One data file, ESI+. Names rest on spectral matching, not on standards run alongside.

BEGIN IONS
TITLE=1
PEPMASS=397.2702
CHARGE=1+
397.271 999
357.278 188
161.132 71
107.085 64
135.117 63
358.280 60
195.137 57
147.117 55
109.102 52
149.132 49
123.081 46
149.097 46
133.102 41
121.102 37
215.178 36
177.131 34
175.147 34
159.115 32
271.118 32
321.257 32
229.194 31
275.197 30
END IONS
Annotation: Best ion formula, uncertain: C24H38NaO3+. Another ion of the same compound would help confirm this. Estimated probability 0.81. Retention 5.6 min.
Peak formulas, by exact mass: m/z 397.271 C24H38NaO3+ precursor; m/z 275.197 C16H28NaO2+; m/z 195.137 C12H19O2+; m/z 161.132 C12H17+; m/z 149.132 C11H17+; m/z 149.097 C10H13O+; m/z 147.117 C11H15+; m/z 135.117 C10H15+; m/z 133.102 C10H13+; m/z 109.102 C8H13+; m/z 107.085 C8H11+

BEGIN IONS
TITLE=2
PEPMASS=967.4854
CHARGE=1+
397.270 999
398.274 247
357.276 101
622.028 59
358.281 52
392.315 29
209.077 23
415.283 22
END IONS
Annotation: Ion formula C48H80NaO14S2+; adduct and structure open. Class: Steroids and steroid derivatives. Estimated probability 1.00. Retention 5.7 min.
Possible structures for C24H40O7S [2M+Na]+ (probability): CC(CCC(=O)O)C1CCC2C3CCC4CC(OS(=O)(=O)O)CCC4(C)C3CC(O)C12C 0.30; Ursodeoxycholic acid 3-sulfate, CC(CCC(=O)O)C1CCC2C3C(O)CC4CC(OS(=O)(=O)O)CCC4(C)C3CCC12C 0.05; something else 0.65
Peak formulas, by exact mass: m/z 397.270 C24H38NaO3+; m/z 357.276 C22H38NaO2+

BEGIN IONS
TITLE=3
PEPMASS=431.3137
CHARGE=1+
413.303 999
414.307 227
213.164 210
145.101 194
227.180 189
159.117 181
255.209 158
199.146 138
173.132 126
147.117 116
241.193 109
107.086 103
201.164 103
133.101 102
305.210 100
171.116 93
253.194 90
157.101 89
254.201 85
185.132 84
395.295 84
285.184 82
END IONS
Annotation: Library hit: C12CC(O)CCC1(C)C1CC(O)C3(C)C(C(C)CCCC(CO)C(=O)O)CCC3C1C(O)C2; C27H46O6; [M+H-2H2O]+. Retention 5.8 min.
Peak formulas, by exact mass: m/z 413.303 C27H41O3+; m/z 395.295 C27H39O2+; m/z 305.210 C19H29O3+; m/z 285.184 C19H25O2+; m/z 253.194 C19H25+; m/z 227.180 C17H23+; m/z 213.164 C16H21+; m/z 201.164 C15H21+; m/z 185.132 C14H17+; m/z 173.132 C13H17+; m/z 171.116 C13H15+; m/z 159.117 C12H15+; m/z 157.101 C12H13+; m/z 147.117 C11H15+; m/z 145.101 C11H13+; m/z 133.101 C10H13+; m/z 107.086 C8H11+

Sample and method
Species named by the depositors: Homo sapiens
Instrument: maXis
Study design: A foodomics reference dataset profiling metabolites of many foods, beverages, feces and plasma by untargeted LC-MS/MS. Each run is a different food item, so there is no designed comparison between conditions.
Extract: ethanol
Method: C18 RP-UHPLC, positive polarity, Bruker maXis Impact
Data set: CIAO C18-LC-MS/MS Positive Polarity
